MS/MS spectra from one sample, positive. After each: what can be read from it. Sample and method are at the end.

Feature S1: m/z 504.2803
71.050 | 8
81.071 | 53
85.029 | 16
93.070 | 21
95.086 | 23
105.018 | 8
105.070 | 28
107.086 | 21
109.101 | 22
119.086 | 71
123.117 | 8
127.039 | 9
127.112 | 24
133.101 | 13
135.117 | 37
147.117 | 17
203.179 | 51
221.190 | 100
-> Ion C24H42NO10+, likely [M+NH4]+ of C24H38O10; structure open. (p = 0.98). Collision energy 27.5.
Annotated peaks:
  m/z 71.050 C4H7O+
  m/z 81.071 C6H9+
  m/z 85.029 C4H5O2+
  m/z 93.070 C7H9+
  m/z 95.086 C7H11+
  m/z 105.018 C3H5O4+
  m/z 105.070 C8H9+
  m/z 107.086 C8H11+
  m/z 109.101 C8H13+
  m/z 119.086 C9H11+
  m/z 123.117 C9H15+
  m/z 127.039 C6H7O3+
  m/z 127.112 C8H15O+
  m/z 133.101 C10H13+
  m/z 135.117 C10H15+
  m/z 147.117 C11H15+
  m/z 203.179 C15H23+
  m/z 221.190 C15H25O+

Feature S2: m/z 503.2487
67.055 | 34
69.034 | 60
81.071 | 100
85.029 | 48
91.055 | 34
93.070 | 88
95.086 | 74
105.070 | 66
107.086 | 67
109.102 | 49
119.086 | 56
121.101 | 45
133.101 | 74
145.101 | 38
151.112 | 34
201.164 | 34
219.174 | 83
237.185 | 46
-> The ion is C24H39O11+. (p = 0.99). Collision energy 27.5.
Annotated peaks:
  m/z 67.055 C5H7+
  m/z 69.034 C4H5O+
  m/z 81.071 C6H9+
  m/z 85.029 C4H5O2+
  m/z 91.055 C7H7+
  m/z 93.070 C7H9+
  m/z 95.086 C7H11+
  m/z 105.070 C8H9+
  m/z 107.086 C8H11+
  m/z 109.102 C8H13+
  m/z 119.086 C9H11+
  m/z 121.101 C9H13+
  m/z 133.101 C10H13+
  m/z 145.101 C11H13+
  m/z 151.112 C10H15O+
  m/z 201.164 C15H21+
  m/z 219.174 C15H23O+
  m/z 237.185 C15H25O2+

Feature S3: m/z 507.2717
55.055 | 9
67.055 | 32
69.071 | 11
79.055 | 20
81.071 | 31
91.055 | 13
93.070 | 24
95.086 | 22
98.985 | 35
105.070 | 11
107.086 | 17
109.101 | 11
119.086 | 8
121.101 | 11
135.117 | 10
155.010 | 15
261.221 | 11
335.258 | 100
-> [M+H]+ of LPG 18:3, C24H43O9P. (p = 0.90). Collision energy 27.5.
Annotated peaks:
  m/z 55.055 C4H7+
  m/z 67.055 C5H7+
  m/z 69.071 C5H9+
  m/z 79.055 C6H7+
  m/z 81.071 C6H9+
  m/z 91.055 C7H7+
  m/z 93.070 C7H9+
  m/z 95.086 C7H11+
  m/z 98.985 H4O4P+
  m/z 105.070 C8H9+
  m/z 107.086 C8H11+
  m/z 109.101 C8H13+
  m/z 119.086 C9H11+
  m/z 121.101 C9H13+
  m/z 135.117 C10H15+
  m/z 155.010 C3H8O5P+
  m/z 261.221 C18H29O+
  m/z 335.258 C21H35O3+

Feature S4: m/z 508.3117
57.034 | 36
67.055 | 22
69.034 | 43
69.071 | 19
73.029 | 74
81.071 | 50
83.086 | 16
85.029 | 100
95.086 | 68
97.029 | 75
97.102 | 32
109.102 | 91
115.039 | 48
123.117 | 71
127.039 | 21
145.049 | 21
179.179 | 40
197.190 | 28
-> Ion C24H46NO10+, likely [M+NH4]+ of C24H42O10; structure open. (p = 0.92). Collision energy 27.5.
Annotated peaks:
  m/z 57.034 C3H5O+
  m/z 67.055 C5H7+
  m/z 69.034 C4H5O+
  m/z 69.071 C5H9+
  m/z 73.029 C3H5O2+
  m/z 81.071 C6H9+
  m/z 83.086 C6H11+
  m/z 85.029 C4H5O2+
  m/z 95.086 C7H11+
  m/z 97.029 C5H5O2+
  m/z 97.102 C7H13+
  m/z 109.102 C8H13+
  m/z 115.039 C5H7O3+
  m/z 123.117 C9H15+
  m/z 127.039 C6H7O3+
  m/z 145.049 C6H9O4+
  m/z 179.179 C13H23+
  m/z 197.190 C13H25O+

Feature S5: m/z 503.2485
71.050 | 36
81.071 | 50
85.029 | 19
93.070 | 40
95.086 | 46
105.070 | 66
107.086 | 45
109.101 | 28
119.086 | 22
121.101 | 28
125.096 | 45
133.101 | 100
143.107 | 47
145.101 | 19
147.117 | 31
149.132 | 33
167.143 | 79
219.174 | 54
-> The ion is C24H39O11+. (p = 0.99). Collision energy 27.5.
Annotated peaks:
  m/z 71.050 C4H7O+
  m/z 81.071 C6H9+
  m/z 85.029 C4H5O2+
  m/z 93.070 C7H9+
  m/z 95.086 C7H11+
  m/z 105.070 C8H9+
  m/z 107.086 C8H11+
  m/z 109.101 C8H13+
  m/z 119.086 C9H11+
  m/z 121.101 C9H13+
  m/z 125.096 C8H13O+
  m/z 133.101 C10H13+
  m/z 143.107 C8H15O2+
  m/z 145.101 C11H13+
  m/z 147.117 C11H15+
  m/z 149.132 C11H17+
  m/z 167.143 C11H19O+
  m/z 219.174 C15H23O+

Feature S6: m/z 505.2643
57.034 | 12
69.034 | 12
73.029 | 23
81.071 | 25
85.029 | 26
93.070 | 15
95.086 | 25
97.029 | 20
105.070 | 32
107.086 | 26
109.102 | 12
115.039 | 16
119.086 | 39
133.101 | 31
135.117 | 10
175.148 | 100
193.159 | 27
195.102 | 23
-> The ion is C24H41O11+. (p = 0.98). Collision energy 27.5.
Annotated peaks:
  m/z 57.034 C3H5O+
  m/z 69.034 C4H5O+
  m/z 73.029 C3H5O2+
  m/z 81.071 C6H9+
  m/z 85.029 C4H5O2+
  m/z 93.070 C7H9+
  m/z 95.086 C7H11+
  m/z 97.029 C5H5O2+
  m/z 105.070 C8H9+
  m/z 107.086 C8H11+
  m/z 109.102 C8H13+
  m/z 115.039 C5H7O3+
  m/z 119.086 C9H11+
  m/z 133.101 C10H13+
  m/z 135.117 C10H15+
  m/z 175.148 C13H19+
  m/z 193.159 C13H21O+
  m/z 195.102 C11H15O3+

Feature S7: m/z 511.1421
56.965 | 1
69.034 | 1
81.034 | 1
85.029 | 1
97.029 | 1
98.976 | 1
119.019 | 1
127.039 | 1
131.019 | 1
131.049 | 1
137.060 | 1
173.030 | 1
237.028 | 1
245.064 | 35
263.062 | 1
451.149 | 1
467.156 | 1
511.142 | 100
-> The ion is C21H28NaO13+. (p = 0.97). Collision energy 27.5.
Annotated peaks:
  m/z 245.064 C8H14NaO7+
  m/z 511.142 C21H28NaO13+ precursor

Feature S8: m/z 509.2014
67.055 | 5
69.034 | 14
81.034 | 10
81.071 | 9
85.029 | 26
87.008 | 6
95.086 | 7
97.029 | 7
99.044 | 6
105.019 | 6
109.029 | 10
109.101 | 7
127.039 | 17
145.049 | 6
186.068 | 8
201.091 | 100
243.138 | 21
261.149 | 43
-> Ion C25H33O11+, likely [M+H]+ of C25H32O11; structure open. (p = 0.97). Collision energy 27.5.
Annotated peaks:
  m/z 67.055 C5H7+
  m/z 69.034 C4H5O+
  m/z 81.034 C5H5O+
  m/z 81.071 C6H9+
  m/z 85.029 C4H5O2+
  m/z 87.008 C3H3O3+
  m/z 95.086 C7H11+
  m/z 97.029 C5H5O2+
  m/z 99.044 C5H7O2+
  m/z 105.019 C3H5O4+
  m/z 109.029 C6H5O2+
  m/z 109.101 C8H13+
  m/z 127.039 C6H7O3+
  m/z 145.049 C6H9O4+
  m/z 201.091 C13H13O2+
  m/z 243.138 C16H19O2+
  m/z 261.149 C16H21O3+

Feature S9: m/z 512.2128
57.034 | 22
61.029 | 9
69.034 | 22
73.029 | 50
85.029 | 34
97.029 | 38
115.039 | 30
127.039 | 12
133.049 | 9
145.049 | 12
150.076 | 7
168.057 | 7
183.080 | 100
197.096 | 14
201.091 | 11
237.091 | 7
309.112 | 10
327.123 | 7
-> Ion C24H34NO11+, likely [M+NH4]+ of C24H30O11; structure open. (p = 0.99). Collision energy 27.5.
Annotated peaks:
  m/z 57.034 C3H5O+
  m/z 61.029 C2H5O2+
  m/z 69.034 C4H5O+
  m/z 73.029 C3H5O2+
  m/z 85.029 C4H5O2+
  m/z 97.029 C5H5O2+
  m/z 115.039 C5H7O3+
  m/z 127.039 C6H7O3+
  m/z 133.049 C5H9O4+
  m/z 145.049 C6H9O4+
  m/z 150.076 C5H12NO4+
  m/z 183.080 C13H11O+
  m/z 197.096 C14H13O+
  m/z 201.091 C13H13O2+
  m/z 237.091 C16H13O2+

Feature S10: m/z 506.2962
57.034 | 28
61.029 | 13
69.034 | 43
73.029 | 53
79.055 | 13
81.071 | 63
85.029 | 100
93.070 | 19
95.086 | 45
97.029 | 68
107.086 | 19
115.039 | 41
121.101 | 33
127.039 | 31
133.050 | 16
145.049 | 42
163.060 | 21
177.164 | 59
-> Level 3: related to the [M+NH4]+ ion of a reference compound, CC(O)C=CC1C(C)CC(OC2OC(COC3OCC(O)(CO)C3O)C(O)C(O)C2O)CC1(C)C, with -H2O (-18.0106 Da). That gives C24H44NO10+. Treat the relationship as a lead only. Collision energy 27.5.
Annotated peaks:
  m/z 57.034 C3H5O+
  m/z 69.034 C4H5O+
  m/z 79.055 C6H7+
  m/z 81.071 C6H9+
  m/z 85.029 C4H5O2+
  m/z 93.070 C7H9+
  m/z 95.086 C7H11+
  m/z 97.029 C5H5O2+
  m/z 107.086 C8H11+
  m/z 115.039 C5H7O3+
  m/z 121.101 C9H13+
  m/z 127.039 C6H7O3+
  m/z 133.050 C5H9O4+
  m/z 145.049 C6H9O4+
  m/z 163.060 C6H11O5+
  m/z 177.164 C13H21+

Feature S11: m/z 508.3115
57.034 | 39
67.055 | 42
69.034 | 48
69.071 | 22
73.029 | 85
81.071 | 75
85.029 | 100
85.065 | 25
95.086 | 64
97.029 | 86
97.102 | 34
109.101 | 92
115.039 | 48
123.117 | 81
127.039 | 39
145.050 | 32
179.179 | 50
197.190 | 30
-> Ion C24H46NO10+, likely [M+NH4]+ of C24H42O10; structure open. (p = 0.99). Collision energy 27.5.
Annotated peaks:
  m/z 57.034 C3H5O+
  m/z 67.055 C5H7+
  m/z 69.034 C4H5O+
  m/z 69.071 C5H9+
  m/z 73.029 C3H5O2+
  m/z 81.071 C6H9+
  m/z 85.029 C4H5O2+
  m/z 85.065 C5H9O+
  m/z 95.086 C7H11+
  m/z 97.029 C5H5O2+
  m/z 97.102 C7H13+
  m/z 109.101 C8H13+
  m/z 115.039 C5H7O3+
  m/z 123.117 C9H15+
  m/z 127.039 C6H7O3+
  m/z 145.050 C6H9O4+
  m/z 179.179 C13H23+
  m/z 197.190 C13H25O+

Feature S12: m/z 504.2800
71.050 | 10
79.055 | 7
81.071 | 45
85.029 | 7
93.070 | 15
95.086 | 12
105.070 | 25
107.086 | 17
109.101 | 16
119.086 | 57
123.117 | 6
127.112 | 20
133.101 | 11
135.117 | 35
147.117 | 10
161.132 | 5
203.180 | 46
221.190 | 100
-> Ion C24H42NO10+, likely [M+NH4]+ of C24H38O10; structure open. (p = 0.98). Collision energy 27.5.
Annotated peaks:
  m/z 71.050 C4H7O+
  m/z 79.055 C6H7+
  m/z 81.071 C6H9+
  m/z 85.029 C4H5O2+
  m/z 93.070 C7H9+
  m/z 95.086 C7H11+
  m/z 105.070 C8H9+
  m/z 107.086 C8H11+
  m/z 109.101 C8H13+
  m/z 119.086 C9H11+
  m/z 123.117 C9H15+
  m/z 127.112 C8H15O+
  m/z 133.101 C10H13+
  m/z 135.117 C10H15+
  m/z 147.117 C11H15+
  m/z 161.132 C12H17+
  m/z 203.180 C15H23+
  m/z 221.190 C15H25O+

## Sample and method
Study organism: Lespedeza thunbergii subsp. Formosa
Acquired on: Q Exactive
Project: Reference metabolome of Lespedeza thunbergii subsp. Formosa, several tissues, redundant spectra removed
